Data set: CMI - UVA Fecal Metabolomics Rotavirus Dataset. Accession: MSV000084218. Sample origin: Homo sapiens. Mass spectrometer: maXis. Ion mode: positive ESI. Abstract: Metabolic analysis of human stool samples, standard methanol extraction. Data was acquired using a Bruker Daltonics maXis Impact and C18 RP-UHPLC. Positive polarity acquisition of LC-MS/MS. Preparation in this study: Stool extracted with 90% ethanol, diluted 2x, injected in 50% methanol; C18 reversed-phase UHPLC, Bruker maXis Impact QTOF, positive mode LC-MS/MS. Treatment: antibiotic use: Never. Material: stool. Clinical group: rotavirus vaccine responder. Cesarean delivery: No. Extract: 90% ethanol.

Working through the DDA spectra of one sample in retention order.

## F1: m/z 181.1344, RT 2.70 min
80.0491[0.211] C5H6N+
84.0806[0.075] C5H10N+
86.0960[0.242] C5H12N+
93.0704[0.048] C7H9+
95.0856[0.039] C7H11+
97.0640[0.082]
99.0438[0.091]
108.0441[0.110] C6H6NO+
121.0658[0.044] C8H9O+
123.0812[0.090] C8H11O+
125.0604[0.175]
136.1124[0.743] C9H14N+
137.0981[0.153]
153.1398[0.375] C9H17N2+
155.1071[0.066]
163.1269[0.047]
165.0912[0.256]
181.1338[1.000] C10H17N2O+ precursor
Interpretation: Composition C10H17N2O+; not identified further. Confidence 0.98.

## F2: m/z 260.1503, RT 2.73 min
84.0799[0.047]
86.0966[0.050] C5H12N+
99.0792[0.040]
100.0400[0.380] C4H6NO2+
116.0702[0.100] C5H10NO2+
118.0492[0.073]
120.0811[0.108] C8H10N+
146.0455[1.000] C5H8NO4+
147.0494[0.044]
214.1439[0.124] C11H20NO3+
260.1502[0.058] C12H22NO5+ precursor
Interpretation: Likely formula C12H21NO5 ([M+H]+, ion C12H22NO5+). Likely class: Carboxylic acids and derivatives. Confidence 0.96.
Possible structures for C12H21NO5 [M+H]+ (probability): CCCCCC(=O)CC(NC(C)C(=O)O)C(=O)O (in silico): 20%; none of these: 80%

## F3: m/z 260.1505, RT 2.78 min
86.0959[0.047] C5H12N+
99.0808[0.061] C6H11O+
100.0392[0.384] C4H6NO2+
116.0700[0.048] C5H10NO2+
118.0497[0.118] C4H8NO3+
146.0457[1.000] C5H8NO4+
147.0470[0.066]
214.1446[0.205] C11H20NO3+
260.1495[0.071] C12H22NO5+ precursor
Interpretation: Likely formula C12H21NO5 ([M+H]+, ion C12H22NO5+). Likely class: Carboxylic acids and derivatives. Confidence 0.96.
Possible structures for C12H21NO5 [M+H]+ (probability): CCCCCC(=O)CC(NC(C)C(=O)O)C(=O)O (in silico): 20%; none of these: 80%

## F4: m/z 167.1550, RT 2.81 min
79.0555[0.167]
81.0686[0.094]
82.0662[0.049] C5H8N+
84.9594[0.096]
85.0844[0.043]
86.0955[0.171]
94.0647[0.231] C6H8N+
95.0868[0.145] C7H11+
96.0815[0.074] C6H10N+
97.0246[0.041]
107.0848[0.181]
109.0575[0.078]
120.0813[0.067]
123.0820[0.137]
123.1095[0.042]
125.0978[0.042]
150.1282[1.000] C10H16N+
151.1281[0.048]
159.0955[0.043]
167.1552[0.873] C10H19N2+ precursor
Interpretation: Composition C10H19N2+; not identified further. Confidence 0.95.

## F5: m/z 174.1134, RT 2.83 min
86.0964[1.000] C5H12N+
87.0993[0.044]
128.1076[0.848] C7H14NO+
129.1104[0.056]
132.1023[0.839] C6H14NO2+
133.1049[0.057]
156.1023[0.099] C8H14NO2+
174.1136[0.070] C8H16NO3+ precursor
Interpretation: Neutral formula C8H15NO3 ([M+H]+); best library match N-acetyl-l-leucine, SMILES CC(=O)NC(CC(C)C)C(=O)O. No standard was run, so an isomer is possible.

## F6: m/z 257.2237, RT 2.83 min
84.0804[0.059] C5H10N+
86.0967[0.202] C5H12N+
87.0993[0.013]
95.0875[0.015]
98.0961[0.017] C6H12N+
111.0835[0.025]
126.0925[0.014] C7H12NO+
128.1067[0.129] C7H14NO+
130.1245[0.016]
139.0723[0.014]
145.1330[0.040] C7H17N2O+
146.0459[0.011]
168.0870[0.011]
171.0913[0.012]
180.1743[0.019] C12H22N+
192.1016[0.012]
198.1859[0.144] C12H24NO+
199.1897[0.023]
214.1444[0.012]
228.1775[0.012]
239.2135[0.023] C14H27N2O+
257.2233[1.000] C14H29N2O2+ precursor
Interpretation: Likely formula C14H28N2O2 ([M+H]+, ion C14H29N2O2+). Confidence 0.96.
Possible structures for C14H28N2O2 [M+H]+ (probability): CCCCCCC(=O)NCCCCCNC(C)=O (in silico): 11%; none of these: 89%

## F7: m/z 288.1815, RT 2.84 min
82.0649[0.178] C5H8N+
84.0801[0.088] C5H10N+
86.0966[0.058] C5H12N+
98.0975[0.046] C6H12N+
100.0750[0.044]
101.0594[0.103] C5H9O2+
110.0601[0.104] C6H8NO+
128.0713[0.765] C6H10NO2+
129.0748[0.060]
146.0834[0.098]
156.0667[0.264] C7H10NO3+
167.0724[0.060]
172.0630[0.054]
174.0773[1.000] C7H12NO4+
175.0769[0.044]
195.0948[0.043]
227.2144[0.051]
242.1777[0.171]
288.1818[0.247] C14H26NO5+ precursor
Interpretation: Likely formula C14H25NO5 ([M+H]+, ion C14H26NO5+). Confidence 0.95.

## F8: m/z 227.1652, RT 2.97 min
85.0636[0.090]
93.0702[0.093] C7H9+
99.0438[0.180] C5H7O2+
99.0807[0.115] C6H11O+
109.1014[0.811] C8H13+
121.1009[0.089] C9H13+
123.0808[0.349] C8H11O+
125.0968[0.124] C8H13O+
127.1129[0.752] C8H15O+
128.1157[0.092]
133.1019[0.118] C10H13+
139.1135[0.073]
149.1325[0.202] C11H17+
151.1131[0.415] C10H15O+
153.0902[0.101]
167.1428[0.137] C11H19O+
169.1244[0.109]
173.1315[0.075]
191.1452[0.279]
209.1548[1.000] C13H21O2+
210.1594[0.108]
227.1654[0.207] C13H23O3+ precursor
Interpretation: Likely formula C13H22O3 ([M+H]+, ion C13H23O3+). Confidence 0.90.
Possible structures for C13H22O3 [M+H]+ (probability): 6,6-dimethyl-2,5,10-undecanetrione, CC(=O)CCCC(C)(C)C(=O)CCC(C)=O: 19%; none of these: 81%

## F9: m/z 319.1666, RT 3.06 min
106.0643[0.055]
120.0798[0.049]
134.0599[0.149] C8H8NO+
136.0753[0.042] C8H10NO+
148.0765[0.742] C9H10NO+
149.0799[0.086]
166.0875[1.000] C9H12NO2+
167.0904[0.137]
176.0721[0.081] C10H10NO2+
192.1039[0.101]
194.0829[0.717]
195.0856[0.057]
256.0975[0.058] C15H14NO3+
259.1452[0.063] C15H19N2O2+
273.1608[0.358] C16H21N2O2+
274.1642[0.059]
291.1705[0.172] C16H23N2O3+
292.1752[0.047]
301.1561[0.289] C17H21N2O3+
302.1587[0.046]
319.1647[0.141] C17H23N2O4+ precursor
Interpretation: Likely formula C17H22N2O4 ([M+H]+, ion C17H23N2O4+). Confidence 0.95.

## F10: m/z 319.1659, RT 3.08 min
106.0647[0.074] C7H8N+
120.0815[0.046] C8H10N+
124.0756[0.087] C7H10NO+
132.0811[0.047] C9H10N+
134.0599[0.164] C8H8NO+
135.0683[0.053]
136.0748[0.054]
148.0762[1.000] C9H10NO+
149.0809[0.098]
166.0870[0.990] C9H12NO2+
167.0891[0.050]
176.0729[0.078]
192.1039[0.059]
194.0825[0.723] C10H12NO3+
195.0864[0.077]
258.1142[0.065] C15H16NO3+
273.1621[0.260]
291.1700[0.089] C16H23N2O3+
301.1555[0.250] C17H21N2O3+
302.1594[0.048]
304.1206[0.102]
319.1665[0.101] C17H23N2O4+ precursor
Interpretation: Likely formula C17H22N2O4 ([M+H]+, ion C17H23N2O4+). Confidence 0.95.

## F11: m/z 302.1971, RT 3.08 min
86.0242[0.341] C3H4NO2+
86.0967[0.084] C5H12N+
96.0803[0.201] C6H10N+
112.1129[0.113] C7H14N+
124.0755[0.217] C7H10NO+
132.0299[0.574] C4H6NO4+
142.0869[0.274] C7H12NO2+
143.0862[0.087] C11H11+
148.0772[0.177]
158.1209[0.101]
180.1021[0.320]
188.0918[1.000] C8H14NO4+
189.0968[0.130]
213.0645[0.075]
229.1339[0.138]
256.1923[0.516] C14H26NO3+
257.1313[0.550]
257.1921[0.164]
258.1355[0.109]
285.1236[0.512]
286.1221[0.078]
302.1975[0.143] C15H28NO5+ precursor
Interpretation: Likely formula C15H27NO5 ([M+H]+, ion C15H28NO5+). Likely class: Carboxylic acids and derivatives. Confidence 0.92.

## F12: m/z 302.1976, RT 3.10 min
86.0231[0.191] C3H4NO2+
96.0804[0.110] C6H10N+
112.1122[0.087] C7H14N+
124.0760[0.112] C7H10NO+
132.0294[0.640] C4H6NO4+
142.0873[0.325] C7H12NO2+
148.0774[0.114]
180.1018[0.383]
188.0927[1.000] C8H14NO4+
189.0993[0.086]
199.0871[0.049]
213.1044[0.049]
227.1286[0.063] C12H19O4+
229.1326[0.049]
243.1163[0.078]
256.1912[0.564] C14H26NO3+
257.1296[0.328]
257.1908[0.080]
258.1299[0.049]
285.1249[0.441]
286.1305[0.053]
302.1967[0.112] C15H28NO5+ precursor
Interpretation: Likely formula C15H27NO5 ([M+H]+, ion C15H28NO5+). Likely class: Carboxylic acids and derivatives. Confidence 0.92.

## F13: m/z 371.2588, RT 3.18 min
95.0850[0.101] C7H11+
105.0702[0.122] C8H9+
119.0860[0.106] C9H11+
121.0656[0.124] C8H9O+
129.0692[0.108]
133.1023[0.126] C10H13+
143.0861[0.157] C11H11+
145.1029[0.212]
155.0871[0.114]
157.1024[0.169] C12H13+
159.1178[0.121] C12H15+
169.1006[0.138]
171.1179[0.115] C13H15+
173.1343[0.100]
197.1336[0.172] C15H17+
211.1495[0.109] C16H19+
237.1654[0.102] C18H21+
252.1897[0.092]
335.2364[0.201]
353.2495[1.000] C24H33O2+
354.2538[0.204]
371.2595[0.474] C24H35O3+ precursor
Interpretation: Composition C24H35O3+; not identified further. Likely class: Steroids and steroid derivatives. Confidence 1.00.

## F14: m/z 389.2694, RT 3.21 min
105.0696[0.142] C8H9+
121.0652[0.116] C8H9O+
131.0867[0.125] C10H11+
133.1000[0.139]
143.0826[0.154]
145.1030[0.159]
147.1168[0.169] C11H15+
155.0856[0.146] C12H11+
157.1018[0.238] C12H13+
159.1166[0.225] C12H15+
169.1006[0.153]
197.1337[0.175] C15H17+
199.1469[0.143]
211.1478[0.174] C16H19+
225.1648[0.120] C17H21+
335.2391[0.175] C24H31O+
353.2487[1.000] C24H33O2+
354.2523[0.258]
355.2601[0.215]
371.2596[0.852] C24H35O3+
372.2619[0.209]
389.2674[0.118] C24H37O4+ precursor
Interpretation: Composition C24H37O4+; not identified further. Likely class: Steroids and steroid derivatives. Confidence 0.99.

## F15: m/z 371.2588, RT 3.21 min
81.0696[0.277] C6H9+
95.0853[0.177] C7H11+
105.0687[0.149]
107.0852[0.268] C8H11+
119.0867[0.210] C9H11+
121.1016[0.175] C9H13+
129.0686[0.143]
131.0854[0.172] C10H11+
133.1011[0.221] C10H13+
135.1177[0.149] C10H15+
143.0860[0.244] C11H11+
145.1002[0.205]
147.1161[0.236]
157.1020[0.323] C12H13+
159.1163[0.319] C12H15+
197.1326[0.132] C15H17+
199.1475[0.132]
335.2399[0.180]
353.2474[1.000] C24H33O2+
354.2508[0.201]
355.2629[0.504]
371.2588[0.401] C24H35O3+ precursor
Interpretation: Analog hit: Gitoxigenin | CC12CCC(O)CC1CCC1C2CCC2(C)C(C3=CC(=O)OC3)C(O)CC12O | [M+H-H2O]+ | delta -1.9793 | +CH2 -O. 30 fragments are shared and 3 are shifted. That gives C24H35O3+. The scaffold is a hypothesis. Possibly an in-source product of F14.

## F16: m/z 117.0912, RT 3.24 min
75.0441[0.318] C3H7O2+
79.0540[0.038]
81.0694[0.016] C6H9+
83.0484[0.048]
87.0431[0.090]
87.0601[0.026]
89.0598[0.359] C4H9O2+
90.0631[0.033]
100.0753[0.015]
115.0782[0.015]
117.0911[1.000] C6H13O2+ precursor
Interpretation: Likely formula C6H12O2 ([M+H]+, ion C6H13O2+). Likely class: Fatty Acyls. Confidence 0.98.
Possible structures for C6H12O2 [M+H]+ (probability): hexanoate, CCCCCC(=O)O: 37%; 4-Methylvaleric acid, CC(C)CCC(=O)O: 7%; 2-Methylvaleric Acid, CCCC(C)C(=O)O: 4%; 2,2-dimethylbutyric acid, CCC(C)(C)C(=O)O: 3%; 2-ethylbutyric acid, CCC(CC)C(=O)O: 3%; none of these: 46%

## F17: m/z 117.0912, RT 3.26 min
75.0440[0.243] C3H7O2+
87.0449[0.181] C4H7O2+
89.0592[0.463] C4H9O2+
108.8780[0.039]
117.0905[1.000] C6H13O2+ precursor
Interpretation: Likely formula C6H12O2 ([M+H]+, ion C6H13O2+). Confidence 0.98.
Possible structures for C6H12O2 [M+H]+ (probability): hexanoate, CCCCCC(=O)O: 37%; 4-Methylvaleric acid, CC(C)CCC(=O)O: 7%; 2-Methylvaleric Acid, CCCC(C)C(=O)O: 4%; 2,2-dimethylbutyric acid, CCC(C)(C)C(=O)O: 3%; 2-ethylbutyric acid, CCC(CC)C(=O)O: 3%; none of these: 46%

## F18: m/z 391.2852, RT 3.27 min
95.0854[0.206] C7H11+
105.0707[0.123] C8H9+
107.0861[0.265] C8H11+
119.0840[0.142]
131.0853[0.137] C10H11+
133.0951[0.171]
135.1173[0.137] C10H15+
143.0838[0.120]
145.1037[0.222]
147.1183[0.114]
157.0992[0.130]
159.1166[0.163] C12H15+
161.1325[0.146] C12H17+
169.1033[0.112]
177.1295[0.115]
209.1378[0.128]
247.1707[0.122] C16H23O2+
337.2614[0.125]
353.2506[0.109]
355.2646[1.000] C24H35O2+
373.2768[0.210]
389.2486[0.303]
Interpretation: Composition C24H39O4+; not identified further. Likely class: Steroids and steroid derivatives. Confidence 1.00.

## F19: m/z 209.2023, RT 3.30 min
105.0337[0.221]
122.0966[0.082] C8H12N+
138.1283[0.349] C9H16N+
140.1441[0.026] C9H18N+
149.0605[0.335]
192.1755[0.539] C13H22N+
193.1783[0.086]
209.2024[1.000] C13H25N2+ precursor
Interpretation: Composition C13H25N2+; not identified further. Confidence 0.94.

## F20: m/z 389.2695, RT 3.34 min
81.0703[0.089] C6H9+
95.0864[0.089] C7H11+
105.0700[0.123] C8H9+
119.0862[0.109] C9H11+
143.0850[0.102] C11H11+
145.1012[0.093] C11H13+
147.1158[0.094]
155.0865[0.135] C12H11+
157.1008[0.136] C12H13+
159.1195[0.147]
171.1155[0.129]
197.1326[0.231] C15H17+
209.1332[0.114] C16H17+
211.1481[0.139] C16H19+
225.1630[0.090]
237.1638[0.118]
335.2370[0.381] C24H31O+
353.2494[1.000] C24H33O2+
354.2538[0.188]
371.2591[0.527] C24H35O3+
373.2251[0.209]
389.2699[0.102] C24H37O4+ precursor
Interpretation: Composition C24H37O4+; not identified further. Likely class: Steroids and steroid derivatives. Confidence 1.00.

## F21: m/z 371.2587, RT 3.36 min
81.0733[0.170]
85.0638[0.159]
93.0724[0.144]
95.0860[0.181] C7H11+
109.1031[0.197]
131.0862[0.214] C10H11+
145.0996[0.243]
155.0857[0.239] C12H11+
169.0989[0.184]
173.1322[0.246] C13H17+
181.1026[0.201] C14H13+
182.1120[0.173]
183.1162[0.261]
195.1176[0.167] C15H15+
211.1469[0.230]
213.1606[0.149]
237.1638[0.261] C18H21+
335.2376[0.489] C24H31O+
353.2482[1.000] C24H33O2+
354.2515[0.314]
355.2708[0.191]
371.2596[0.954] C24H35O3+ precursor
Interpretation: Composition C24H35O3+; not identified further. Confidence 0.99.

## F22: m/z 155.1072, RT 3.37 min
81.0340[0.092] C5H5O+
85.0262[0.173]
91.0535[0.109] C7H7+
94.0724[0.072]
95.0490[0.070] C6H7O+
95.0850[0.740] C7H11+
96.0917[0.064]
99.0802[0.124] C6H11O+
101.0608[0.167] C5H9O2+
105.0348[0.113]
109.1013[0.557] C8H13+
111.0768[0.081]
113.9626[0.068]
114.0957[0.053]
119.0849[0.213]
127.1104[0.159]
137.0588[0.077]
137.0961[0.128] C9H13O+
141.0680[0.063]
142.0547[0.078]
150.9901[0.054]
155.1071[1.000] C9H15O2+ precursor
Interpretation: Composition C9H15O2+; not identified further. Confidence 1.00.
Possible structures for C9H14O2 [M+H]+ (probability): Octahydrocoumarin, trans-(-)-, O=C1CCC2CCCCC2O1: 10%; 5-pentyl-3H-furan-2-one, CCCCCC1=CCC(=O)O1: 9%; 4-butyl-2,3-dihydropyran-6-one, CCCCC1=CC(=O)OCC1: 6%; none of these: 75%

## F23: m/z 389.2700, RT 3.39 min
81.0694[0.116] C6H9+
107.0847[0.142]
119.0862[0.171] C9H11+
133.1025[0.189] C10H13+
145.1014[0.142] C11H13+
155.0872[0.103]
157.1017[0.100] C12H13+
159.1180[0.109] C12H15+
173.1328[0.139] C13H17+
185.1337[0.117] C14H17+
197.1311[0.092]
211.1476[0.126]
229.1617[0.117]
247.1704[0.128] C16H23O2+
261.1514[0.105]
335.2346[0.201]
353.2491[0.451] C24H33O2+
355.2631[0.308]
371.2596[1.000] C24H35O3+
372.2610[0.132]
373.2724[0.089]
389.2692[0.382] C24H37O4+ precursor
Interpretation: Composition C24H37O4+; not identified further. Likely class: Steroids and steroid derivatives. Confidence 1.00.

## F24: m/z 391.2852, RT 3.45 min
95.0856[0.049] C7H11+
105.0700[0.056] C8H9+
107.0858[0.065] C8H11+
119.0854[0.097] C9H11+
121.1021[0.068] C9H13+
131.0852[0.058] C10H11+
133.1024[0.101] C10H13+
145.1004[0.116]
147.1167[0.123] C11H15+
157.1007[0.062] C12H13+
159.1172[0.083] C12H15+
161.1342[0.065]
173.1324[0.063] C13H17+
185.1325[0.046] C14H17+
213.1631[0.066]
319.2417[0.047] C24H31+
337.2539[0.129] C24H33O+
353.2483[0.088]
355.2655[1.000] C24H35O2+
356.2668[0.132]
371.2614[0.086]
373.2777[0.175]
Interpretation: Composition C24H39O4+; not identified further. Likely class: Steroids and steroid derivatives. Confidence 1.00.

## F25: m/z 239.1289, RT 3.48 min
105.0336[0.794] C7H5O+
106.0370[0.072]
163.0756[1.000] C10H11O2+
164.0795[0.115]
Interpretation: Likely formula C13H18O4 ([M+H]+, ion C13H19O4+). Likely class: Benzene and substituted derivatives. Confidence 1.00.
Possible structures for C13H18O4 [M+H]+ (probability): 1-(2-hydroxypropoxy)propan-2-yl benzoate, CC(O)COCC(C)OC(=O)c1ccccc1: 30%; 3-(3-hydroxypropoxy)propyl benzoate, O=C(OCCCOCCCO)c1ccccc1: 12%; 2-(2-hydroxypropoxy)propyl benzoate, CC(O)COC(C)COC(=O)c1ccccc1: 6%; 1-(1-hydroxypropan-2-yloxy)propan-2-yl benzoate, CC(CO)OCC(C)OC(=O)c1ccccc1: 6%; 2-(1-hydroxypropan-2-yloxy)propyl benzoate, CC(CO)OC(C)COC(=O)c1ccccc1: 3%; none of these: 43%
